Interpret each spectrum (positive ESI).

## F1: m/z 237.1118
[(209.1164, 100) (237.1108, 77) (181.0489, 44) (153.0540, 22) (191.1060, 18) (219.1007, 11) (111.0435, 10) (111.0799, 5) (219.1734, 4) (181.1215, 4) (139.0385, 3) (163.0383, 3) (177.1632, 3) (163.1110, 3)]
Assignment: The ion is C13H17O4+. Elutes at 8.1 min.
Annotated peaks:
111.0435 C6H7O2+
111.0799 C7H11O+
153.0540 C8H9O3+ (loss of C5H8O)
181.0489 C9H9O4+ (loss of C4H8)
191.1060 C12H15O2+ (loss of CH2O2)
209.1164 C12H17O3+ (loss of CO)
219.1007 C13H15O3+ (loss of H2O)
237.1108 C13H17O4+ precursor

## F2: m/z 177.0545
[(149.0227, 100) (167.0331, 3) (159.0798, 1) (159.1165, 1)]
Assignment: The ion is C10H9O3+. Elutes at 8.2 min.
Candidates, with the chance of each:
Monoethyl phthalate, CCOC(=O)c1ccccc1C(=O)O as [M+H-H2O]+ (0.30)
3,4-dihydro-2-benzoxepine-1,5-dione, O=C1CCOC(=O)c2ccccc21 as [M+H]+ (0.04)
something else (0.66)
Annotated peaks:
149.0227 C8H5O3+ (loss of C2H4)

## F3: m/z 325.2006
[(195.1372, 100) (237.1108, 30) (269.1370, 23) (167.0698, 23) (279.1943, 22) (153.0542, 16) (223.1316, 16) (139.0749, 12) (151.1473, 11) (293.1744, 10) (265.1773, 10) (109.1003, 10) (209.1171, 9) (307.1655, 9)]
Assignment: The ion is C18H29O5+. Elutes at 8.8 min.
Annotated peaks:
109.1003 C8H13+
139.0749 C8H11O2+
151.1473 C11H19+
153.0542 C8H9O3+
167.0698 C9H11O3+
195.1372 C12H19O2+
209.1171 C12H17O3+
223.1316 C13H19O3+
237.1108 C13H17O4+ (loss of C5H12O)
265.1773 C16H25O3+ (loss of C2H4O2)
269.1370 C14H21O5+ (loss of C4H8)
279.1943 C17H27O3+ (loss of CH2O2)
293.1744 C17H25O4+ (loss of CH4O)

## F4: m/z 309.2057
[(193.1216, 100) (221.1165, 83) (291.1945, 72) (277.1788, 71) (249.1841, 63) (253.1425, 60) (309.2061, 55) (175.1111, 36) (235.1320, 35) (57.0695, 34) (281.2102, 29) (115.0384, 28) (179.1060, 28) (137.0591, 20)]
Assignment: The ion is C18H29O4+. Elutes at 8.8 min.
Annotated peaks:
57.0695 C4H9+
115.0384 C5H7O3+
137.0591 C8H9O2+
175.1111 C12H15O+
179.1060 C11H15O2+
193.1216 C12H17O2+
221.1165 C13H17O3+ (loss of C5H12O)
235.1320 C14H19O3+ (loss of C4H10O)
249.1841 C16H25O2+ (loss of C2H4O2)
253.1425 C14H21O4+ (loss of C4H8)
277.1788 C17H25O3+ (loss of CH4O)
281.2102 C17H29O3+ (loss of CO)
291.1945 C18H27O3+ (loss of H2O)
309.2061 C18H29O4+ precursor

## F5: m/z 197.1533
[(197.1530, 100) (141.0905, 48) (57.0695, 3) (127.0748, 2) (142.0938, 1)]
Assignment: C12H21O2+; most likely C12H20O2 as [M+H]+. No structure assigned. Elutes at 8.8 min.
Candidates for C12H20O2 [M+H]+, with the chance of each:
2-tert-butyl-5,5-dimethylcyclohexane-1,3-dione, CC1(C)CC(=O)C(C(C)(C)C)C(=O)C1 (0.12)
something else (0.88)
Annotated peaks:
57.0695 C4H9+
141.0905 C8H13O2+ (loss of C4H8)
197.1530 C12H21O2+ precursor

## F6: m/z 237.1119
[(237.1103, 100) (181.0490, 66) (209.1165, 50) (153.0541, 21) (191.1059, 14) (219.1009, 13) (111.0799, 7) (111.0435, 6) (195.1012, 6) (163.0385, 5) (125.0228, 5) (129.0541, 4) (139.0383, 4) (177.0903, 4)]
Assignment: The ion is C13H17O4+. Elutes at 9.0 min.
Annotated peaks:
111.0435 C6H7O2+
111.0799 C7H11O+
125.0228 C6H5O3+
129.0541 C6H9O3+
139.0383 C7H7O3+ (loss of C6H10O)
153.0541 C8H9O3+ (loss of C5H8O)
163.0385 C9H7O3+ (loss of C4H10O)
177.0903 C11H13O2+ (loss of C2H4O2)
181.0490 C9H9O4+ (loss of C4H8)
191.1059 C12H15O2+ (loss of CH2O2)
195.1012 C11H15O3+ (loss of C2H2O)
209.1165 C12H17O3+ (loss of CO)
219.1009 C13H15O3+ (loss of H2O)
237.1103 C13H17O4+ precursor

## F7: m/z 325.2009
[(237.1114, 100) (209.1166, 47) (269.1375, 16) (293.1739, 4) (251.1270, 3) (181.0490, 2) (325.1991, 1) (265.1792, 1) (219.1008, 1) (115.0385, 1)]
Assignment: Ion formula probably C18H29O5+. Elutes at 9.1 min.
Annotated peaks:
209.1166 C12H17O3+
237.1114 C13H17O4+ (loss of C5H12O)
269.1375 C14H21O5+ (loss of C4H8)
325.1991 C18H29O5+ precursor

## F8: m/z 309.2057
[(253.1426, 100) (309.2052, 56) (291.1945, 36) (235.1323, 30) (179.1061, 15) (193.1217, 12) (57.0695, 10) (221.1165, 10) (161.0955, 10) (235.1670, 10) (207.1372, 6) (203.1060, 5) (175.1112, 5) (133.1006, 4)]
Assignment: The ion is C18H29O4+. Elutes at 9.1 min.
Annotated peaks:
57.0695 C4H9+
161.0955 C11H13O+
175.1112 C12H15O+
179.1061 C11H15O2+
193.1217 C12H17O2+
207.1372 C13H19O2+
221.1165 C13H17O3+ (loss of C5H12O)
235.1323 C14H19O3+ (loss of C4H10O)
253.1426 C14H21O4+ (loss of C4H8)
291.1945 C18H27O3+ (loss of H2O)
309.2052 C18H29O4+ precursor

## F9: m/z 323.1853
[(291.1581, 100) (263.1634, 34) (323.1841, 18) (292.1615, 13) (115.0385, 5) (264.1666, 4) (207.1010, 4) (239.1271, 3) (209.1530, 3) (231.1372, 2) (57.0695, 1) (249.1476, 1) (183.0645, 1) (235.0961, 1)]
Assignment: C18H27O5+; most likely C18H26O5 as [M+H]+. No structure assigned. Elutes at 9.2 min.
Annotated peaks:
115.0385 C5H7O3+
207.1010 C12H15O3+
263.1634 C16H23O3+ (loss of C2H4O2)
291.1581 C17H23O4+ (loss of CH4O)
323.1841 C18H27O5+ precursor

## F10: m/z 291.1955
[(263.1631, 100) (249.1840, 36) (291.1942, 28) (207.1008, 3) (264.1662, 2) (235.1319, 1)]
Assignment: The ion is C18H27O3+. Elutes at 9.2 min.
Annotated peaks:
249.1840 C16H25O2+ (loss of C2H2O)
263.1631 C16H23O3+ (loss of C2H4)
291.1942 C18H27O3+ precursor

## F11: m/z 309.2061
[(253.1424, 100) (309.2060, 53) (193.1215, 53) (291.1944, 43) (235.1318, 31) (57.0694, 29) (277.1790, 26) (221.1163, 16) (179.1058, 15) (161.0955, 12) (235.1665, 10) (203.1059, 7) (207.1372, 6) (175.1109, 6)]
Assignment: The ion is C18H29O4+. Elutes at 9.2 min.
Annotated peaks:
57.0694 C4H9+
161.0955 C11H13O+
175.1109 C12H15O+
179.1058 C11H15O2+
193.1215 C12H17O2+
207.1372 C13H19O2+
221.1163 C13H17O3+ (loss of C5H12O)
235.1318 C14H19O3+ (loss of C4H10O)
253.1424 C14H21O4+ (loss of C4H8)
277.1790 C17H25O3+ (loss of CH4O)
291.1944 C18H27O3+ (loss of H2O)
309.2060 C18H29O4+ precursor

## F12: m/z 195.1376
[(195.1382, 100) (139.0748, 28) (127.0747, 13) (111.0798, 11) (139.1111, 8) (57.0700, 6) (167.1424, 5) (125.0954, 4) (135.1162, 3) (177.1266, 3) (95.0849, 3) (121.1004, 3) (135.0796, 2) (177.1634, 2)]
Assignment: The ion is C12H19O2+. Elutes at 9.3 min.
Annotated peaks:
57.0700 C4H9+
95.0849 C7H11+
111.0798 C7H11O+ (loss of C5H8O)
121.1004 C9H13+ (loss of C3H6O2)
125.0954 C8H13O+ (loss of C4H6O)
127.0747 C7H11O2+ (loss of C5H8)
135.0796 C9H11O+ (loss of C3H8O)
135.1162 C10H15+ (loss of C2H4O2)
139.0748 C8H11O2+ (loss of C4H8)
139.1111 C9H15O+ (loss of C3H4O)
167.1424 C11H19O+ (loss of CO)
177.1266 C12H17O+ (loss of H2O)
195.1382 C12H19O2+ precursor

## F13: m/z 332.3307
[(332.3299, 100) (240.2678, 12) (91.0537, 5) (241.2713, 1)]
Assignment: Benzyl-dimethyl-tetradecylammonium, CCCCCCCCCCCCCC[N+](C)(C)Cc1ccccc1 or a close isomer (C23H42N, [M]+). Elutes at 9.3 min.
Candidates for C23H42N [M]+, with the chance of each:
Benzyl-dimethyl-tetradecylammonium, CCCCCCCCCCCCCC[N+](C)(C)Cc1ccccc1 (0.97)
something else (0.03)
Annotated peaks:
91.0537 C7H7+
240.2678 C16H34N+ (loss of C7H8)
332.3299 C23H42N+ precursor

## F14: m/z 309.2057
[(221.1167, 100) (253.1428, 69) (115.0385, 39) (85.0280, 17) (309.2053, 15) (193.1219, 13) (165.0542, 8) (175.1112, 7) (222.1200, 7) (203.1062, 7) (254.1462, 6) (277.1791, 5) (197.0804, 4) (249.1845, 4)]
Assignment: The ion is C18H29O4+. Elutes at 9.3 min.
Annotated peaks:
85.0280 C4H5O2+
115.0385 C5H7O3+
165.0542 C9H9O3+
175.1112 C12H15O+
193.1219 C12H17O2+
197.0804 C10H13O4+
221.1167 C13H17O3+ (loss of C5H12O)
253.1428 C14H21O4+ (loss of C4H8)
277.1791 C17H25O3+ (loss of CH4O)
309.2053 C18H29O4+ precursor

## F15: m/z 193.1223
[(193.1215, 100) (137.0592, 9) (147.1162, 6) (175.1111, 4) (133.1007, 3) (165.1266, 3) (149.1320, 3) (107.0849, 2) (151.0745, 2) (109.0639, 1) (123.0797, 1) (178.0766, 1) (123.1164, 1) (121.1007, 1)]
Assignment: The ion is C12H17O2+. Elutes at 9.4 min.
Annotated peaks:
107.0849 C8H11+ (loss of C4H6O2)
109.0639 C7H9O+ (loss of C5H8O)
121.1007 C9H13+ (loss of C3H4O2)
123.0797 C8H11O+ (loss of C4H6O)
123.1164 C9H15+ (loss of C3H2O2)
133.1007 C10H13+ (loss of C2H4O2)
137.0592 C8H9O2+ (loss of C4H8)
147.1162 C11H15+ (loss of CH2O2)
149.1320 C11H17+ (loss of CO2)
151.0745 C9H11O2+ (loss of C3H6)
165.1266 C11H17O+ (loss of CO)
175.1111 C12H15O+ (loss of H2O)
193.1215 C12H17O2+ precursor

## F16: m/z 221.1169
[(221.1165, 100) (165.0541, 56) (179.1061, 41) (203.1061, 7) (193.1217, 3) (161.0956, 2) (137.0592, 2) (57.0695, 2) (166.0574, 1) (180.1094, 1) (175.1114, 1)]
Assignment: The ion is C13H17O3+. Elutes at 9.4 min.
Annotated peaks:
165.0541 C9H9O3+ (loss of C4H8)
179.1061 C11H15O2+ (loss of C2H2O)
193.1217 C12H17O2+ (loss of CO)
203.1061 C13H15O2+ (loss of H2O)
221.1165 C13H17O3+ precursor

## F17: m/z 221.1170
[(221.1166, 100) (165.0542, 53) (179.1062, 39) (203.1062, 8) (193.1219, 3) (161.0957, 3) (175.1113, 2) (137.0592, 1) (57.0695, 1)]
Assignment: The ion is C13H17O3+. Elutes at 9.4 min.
Annotated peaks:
161.0957 C11H13O+ (loss of C2H4O2)
165.0542 C9H9O3+ (loss of C4H8)
179.1062 C11H15O2+ (loss of C2H2O)
193.1219 C12H17O2+ (loss of CO)
203.1062 C13H15O2+ (loss of H2O)
221.1166 C13H17O3+ precursor

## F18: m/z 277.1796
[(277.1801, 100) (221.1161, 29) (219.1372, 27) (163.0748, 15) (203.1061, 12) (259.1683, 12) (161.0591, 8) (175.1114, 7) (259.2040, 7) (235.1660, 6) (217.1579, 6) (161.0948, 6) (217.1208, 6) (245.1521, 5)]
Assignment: The ion is C17H25O3+. Elutes at 9.5 min.
Annotated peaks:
161.0591 C10H9O2+
161.0948 C11H13O+
163.0748 C10H11O2+
175.1114 C12H15O+
203.1061 C13H15O2+ (loss of C4H10O)
217.1208 C14H17O2+ (loss of C3H8O)
217.1579 C15H21O+ (loss of C2H4O2)
219.1372 C14H19O2+ (loss of C3H6O)
221.1161 C13H17O3+ (loss of C4H8)
245.1521 C16H21O2+ (loss of CH4O)
259.1683 C17H23O2+ (loss of H2O)
277.1801 C17H25O3+ precursor

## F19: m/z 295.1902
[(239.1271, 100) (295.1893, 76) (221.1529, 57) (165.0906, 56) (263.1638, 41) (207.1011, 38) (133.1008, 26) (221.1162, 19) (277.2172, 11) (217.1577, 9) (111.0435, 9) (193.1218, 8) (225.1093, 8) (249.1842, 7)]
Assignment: C17H27O4+; most likely C17H26O4 as [M+H]+. No structure assigned. Elutes at 9.5 min.
Annotated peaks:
111.0435 C6H7O2+
133.1008 C10H13+
165.0906 C10H13O2+
193.1218 C12H17O2+
207.1011 C12H15O3+ (loss of C5H12O)
217.1577 C15H21O+ (loss of C2H6O3)
221.1162 C13H17O3+ (loss of C4H10O)
221.1529 C14H21O2+ (loss of C3H6O2)
239.1271 C13H19O4+ (loss of C4H8)
249.1842 C16H25O2+ (loss of CH2O2)
263.1638 C16H23O3+ (loss of CH4O)
295.1893 C17H27O4+ precursor

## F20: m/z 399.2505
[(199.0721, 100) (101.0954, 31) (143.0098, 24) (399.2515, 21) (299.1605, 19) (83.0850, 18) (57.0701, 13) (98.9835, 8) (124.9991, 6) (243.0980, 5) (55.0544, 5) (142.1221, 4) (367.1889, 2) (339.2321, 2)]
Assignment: [M+H]+ of Tri(butoxyethyl)phosphate (C18H39O7P); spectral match. CCCCOCCOP(=O)(OCCOCCCC)OCCOCCCC. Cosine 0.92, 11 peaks. Elutes at 9.6 min.
Annotated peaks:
57.0701 C4H9+
83.0850 C6H11+
98.9835 H4O4P+
101.0954 C6H13O+
124.9991 C2H6O4P+
143.0098 C2H8O5P+
199.0721 C6H16O5P+
243.0980 C8H20O6P+
299.1605 C12H28O6P+
399.2515 C18H40O7P+ precursor

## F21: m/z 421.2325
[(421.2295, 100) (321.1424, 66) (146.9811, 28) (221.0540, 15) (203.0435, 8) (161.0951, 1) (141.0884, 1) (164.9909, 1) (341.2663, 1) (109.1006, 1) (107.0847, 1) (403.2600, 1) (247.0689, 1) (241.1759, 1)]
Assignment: Level 3: related to the [M+Na]+ ion of a known compound, CCCCOCCOP(=O)(OCCOCCCC)OCCOCCC(C)O, with -O (-15.9949 Da). (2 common, 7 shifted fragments) That gives C18H39O7P ([M+Na]+). The formula is firmer than the structure. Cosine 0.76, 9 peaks. Elutes at 9.6 min.
Annotated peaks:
141.0884 C6H14NaO2+
146.9811 C2H5NaO4P+
164.9909 C2H7NaO5P+
203.0435 C6H13NaO4P+
221.0540 C6H15NaO5P+
241.1759 C12H26NaO3+
247.0689 C8H17NaO5P+
321.1424 C12H27NaO6P+
421.2295 C18H39NaO7P+ precursor

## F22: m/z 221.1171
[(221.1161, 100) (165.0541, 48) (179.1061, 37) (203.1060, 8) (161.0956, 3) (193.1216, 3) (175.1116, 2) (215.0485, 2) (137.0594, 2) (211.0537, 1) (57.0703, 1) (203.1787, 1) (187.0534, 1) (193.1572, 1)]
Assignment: The ion is C13H17O3+. Elutes at 9.6 min.
Annotated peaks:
161.0956 C11H13O+ (loss of C2H4O2)
165.0541 C9H9O3+ (loss of C4H8)
175.1116 C12H15O+ (loss of CH2O2)
179.1061 C11H15O2+ (loss of C2H2O)
193.1216 C12H17O2+ (loss of CO)
203.1060 C13H15O2+ (loss of H2O)
221.1161 C13H17O3+ precursor

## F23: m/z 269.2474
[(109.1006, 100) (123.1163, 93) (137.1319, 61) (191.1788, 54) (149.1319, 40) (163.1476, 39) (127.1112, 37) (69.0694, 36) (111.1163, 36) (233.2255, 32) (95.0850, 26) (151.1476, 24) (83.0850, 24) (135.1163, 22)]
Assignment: C17H33O2+; most likely C17H32O2 as [M+H]+. No structure assigned. Elutes at 9.7 min.
Candidates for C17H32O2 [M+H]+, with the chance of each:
CC(O)CC1C(C)(O)CCC2C(C)(C)CCCC21C (0.16)
something else (0.84)
Annotated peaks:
69.0694 C5H9+
83.0850 C6H11+
95.0850 C7H11+
109.1006 C8H13+
111.1163 C8H15+
123.1163 C9H15+
127.1112 C8H15O+
135.1163 C10H15+
137.1319 C10H17+
151.1476 C11H19+
191.1788 C14H23+ (loss of C3H10O2)
233.2255 C17H29+ (loss of 2 H2O)

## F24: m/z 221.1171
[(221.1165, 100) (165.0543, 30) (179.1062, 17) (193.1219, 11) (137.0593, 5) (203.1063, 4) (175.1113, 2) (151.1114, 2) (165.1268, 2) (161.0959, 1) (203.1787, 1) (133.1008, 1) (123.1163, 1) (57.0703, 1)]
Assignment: The ion is C13H17O3+. Elutes at 9.7 min.
Annotated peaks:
137.0593 C8H9O2+ (loss of C5H8O)
151.1114 C10H15O+ (loss of C3H2O2)
161.0959 C11H13O+ (loss of C2H4O2)
165.0543 C9H9O3+ (loss of C4H8)
165.1268 C11H17O+ (loss of C2O2)
175.1113 C12H15O+ (loss of CH2O2)
179.1062 C11H15O2+ (loss of C2H2O)
193.1219 C12H17O2+ (loss of CO)
203.1063 C13H15O2+ (loss of H2O)
221.1165 C13H17O3+ precursor

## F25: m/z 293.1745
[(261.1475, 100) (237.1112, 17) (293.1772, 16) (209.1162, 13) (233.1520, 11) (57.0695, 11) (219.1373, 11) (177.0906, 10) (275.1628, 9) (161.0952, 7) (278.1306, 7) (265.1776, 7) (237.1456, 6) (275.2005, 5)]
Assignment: C17H25O4+; most likely C17H24O4 as [M+H]+. No structure assigned. Elutes at 9.7 min.
Annotated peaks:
57.0695 C4H9+
161.0952 C11H13O+
177.0906 C11H13O2+
209.1162 C12H17O3+ (loss of C5H8O)
219.1373 C14H19O2+ (loss of C3H6O2)
233.1520 C15H21O2+ (loss of C2H4O2)
237.1112 C13H17O4+ (loss of C4H8)
261.1475 C16H21O3+ (loss of CH4O)
265.1776 C16H25O3+ (loss of CO)
275.1628 C17H23O3+ (loss of H2O)

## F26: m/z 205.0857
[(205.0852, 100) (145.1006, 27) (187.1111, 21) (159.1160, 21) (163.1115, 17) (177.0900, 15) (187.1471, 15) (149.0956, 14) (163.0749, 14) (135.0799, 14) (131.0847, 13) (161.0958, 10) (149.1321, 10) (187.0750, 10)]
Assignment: The ion is C12H13O3+. Elutes at 9.7 min.
Annotated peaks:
131.0847 C10H11+ (loss of C2H2O3)
135.0799 C9H11O+ (loss of C3H2O2)
149.0956 C10H13O+ (loss of C2O2)
161.0958 C11H13O+ (loss of CO2)
163.0749 C10H11O2+ (loss of C2H2O)
177.0900 C11H13O2+ (loss of CO)
187.0750 C12H11O2+ (loss of H2O)
205.0852 C12H13O3+ precursor

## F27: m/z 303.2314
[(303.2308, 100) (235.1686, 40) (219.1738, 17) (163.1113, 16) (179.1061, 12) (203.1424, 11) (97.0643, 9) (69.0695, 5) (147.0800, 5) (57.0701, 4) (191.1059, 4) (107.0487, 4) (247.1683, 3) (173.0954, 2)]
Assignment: The ion is C20H31O2+. Elutes at 9.8 min.
Annotated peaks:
57.0701 C4H9+
69.0695 C5H9+
97.0643 C6H9O+
107.0487 C7H7O+
147.0800 C10H11O+
163.1113 C11H15O+
173.0954 C12H13O+
179.1061 C11H15O2+
191.1059 C12H15O2+
203.1424 C14H19O+
219.1738 C15H23O+ (loss of C5H8O)
235.1686 C15H23O2+ (loss of C5H8)
247.1683 C16H23O2+ (loss of C4H8)
303.2308 C20H31O2+ precursor

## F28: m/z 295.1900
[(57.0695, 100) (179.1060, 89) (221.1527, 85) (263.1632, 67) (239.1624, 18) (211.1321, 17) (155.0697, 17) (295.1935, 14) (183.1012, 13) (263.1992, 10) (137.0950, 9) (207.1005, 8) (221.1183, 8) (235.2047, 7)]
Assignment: C17H27O4+; most likely C17H26O4 as [M+H]+. No structure assigned. Elutes at 9.8 min.
Annotated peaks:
57.0695 C4H9+
137.0950 C9H13O+
155.0697 C8H11O3+
179.1060 C11H15O2+
183.1012 C10H15O3+
207.1005 C12H15O3+ (loss of C5H12O)
211.1321 C12H19O3+ (loss of C5H8O)
221.1527 C14H21O2+ (loss of C3H6O2)
239.1624 C14H23O3+ (loss of C3H4O)
263.1632 C16H23O3+ (loss of CH4O)

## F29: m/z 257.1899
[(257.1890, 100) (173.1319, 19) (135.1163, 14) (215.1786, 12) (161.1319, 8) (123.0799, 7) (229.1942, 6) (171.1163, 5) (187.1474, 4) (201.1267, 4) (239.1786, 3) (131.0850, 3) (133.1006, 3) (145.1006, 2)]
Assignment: The ion is C18H25O+. Elutes at 9.9 min.
Annotated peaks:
123.0799 C8H11O+
131.0850 C10H11+
133.1006 C10H13+
135.1163 C10H15+
145.1006 C11H13+
161.1319 C12H17+ (loss of C6H8O)
171.1163 C13H15+ (loss of C5H10O)
173.1319 C13H17+ (loss of C5H8O)
187.1474 C14H19+ (loss of C4H6O)
201.1267 C14H17O+ (loss of C4H8)
215.1786 C16H23+ (loss of C2H2O)
229.1942 C17H25+ (loss of CO)
239.1786 C18H23+ (loss of H2O)
257.1890 C18H25O+ precursor

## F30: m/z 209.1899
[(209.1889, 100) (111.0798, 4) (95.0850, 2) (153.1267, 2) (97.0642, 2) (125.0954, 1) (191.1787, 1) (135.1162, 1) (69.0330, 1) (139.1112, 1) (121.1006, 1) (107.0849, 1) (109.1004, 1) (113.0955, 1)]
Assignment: The ion is C14H25O+. Elutes at 9.9 min.
Annotated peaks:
69.0330 C4H5O+
95.0850 C7H11+
97.0642 C6H9O+
107.0849 C8H11+
109.1004 C8H13+
111.0798 C7H11O+ (loss of C7H14)
113.0955 C7H13O+ (loss of C7H12)
121.1006 C9H13+ (loss of C5H12O)
125.0954 C8H13O+ (loss of C6H12)
135.1162 C10H15+ (loss of C4H10O)
139.1112 C9H15O+ (loss of C5H10)
153.1267 C10H17O+ (loss of C4H8)
191.1787 C14H23+ (loss of H2O)
209.1889 C14H25O+ precursor

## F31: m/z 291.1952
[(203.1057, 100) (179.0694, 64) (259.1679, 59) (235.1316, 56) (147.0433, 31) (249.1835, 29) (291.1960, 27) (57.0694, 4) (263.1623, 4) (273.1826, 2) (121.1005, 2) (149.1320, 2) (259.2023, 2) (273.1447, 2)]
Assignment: The ion is C18H27O3+. Elutes at 10.0 min.
Annotated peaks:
57.0694 C4H9+
147.0433 C9H7O2+
179.0694 C10H11O3+
203.1057 C13H15O2+ (loss of C5H12O)
235.1316 C14H19O3+ (loss of C4H8)
249.1835 C16H25O2+ (loss of C2H2O)
259.1679 C17H23O2+ (loss of CH4O)
263.1623 C16H23O3+ (loss of C2H4)
291.1960 C18H27O3+ precursor

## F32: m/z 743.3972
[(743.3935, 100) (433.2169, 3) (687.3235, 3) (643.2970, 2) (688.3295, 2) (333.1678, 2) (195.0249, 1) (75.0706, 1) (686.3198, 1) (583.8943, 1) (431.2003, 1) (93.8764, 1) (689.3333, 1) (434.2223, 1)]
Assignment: C39H49F2N10O3+ fits the precursor and fragments; [M+H]+ of C39H48F2N10O3. Structure not assigned. Elutes at 10.0 min.
Annotated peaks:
643.2970 C37H35F2N9+•
686.3198 C35H40F2N10O3+•
743.3935 C39H49F2N10O3+ precursor

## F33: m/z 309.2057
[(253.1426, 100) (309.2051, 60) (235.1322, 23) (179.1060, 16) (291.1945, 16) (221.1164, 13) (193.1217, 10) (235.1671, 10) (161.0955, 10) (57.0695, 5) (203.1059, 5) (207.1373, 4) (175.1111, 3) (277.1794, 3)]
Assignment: The ion is C18H29O4+. Elutes at 10.1 min.
Annotated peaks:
57.0695 C4H9+
161.0955 C11H13O+
179.1060 C11H15O2+
193.1217 C12H17O2+
207.1373 C13H19O2+
221.1164 C13H17O3+ (loss of C5H12O)
235.1322 C14H19O3+ (loss of C4H10O)
235.1671 C15H23O2+ (loss of C3H6O2)
253.1426 C14H21O4+ (loss of C4H8)
291.1945 C18H27O3+ (loss of H2O)
309.2051 C18H29O4+ precursor

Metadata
Source given for the study: environmental samples
Acquired on: LTQ Orbitrap Elite
Material: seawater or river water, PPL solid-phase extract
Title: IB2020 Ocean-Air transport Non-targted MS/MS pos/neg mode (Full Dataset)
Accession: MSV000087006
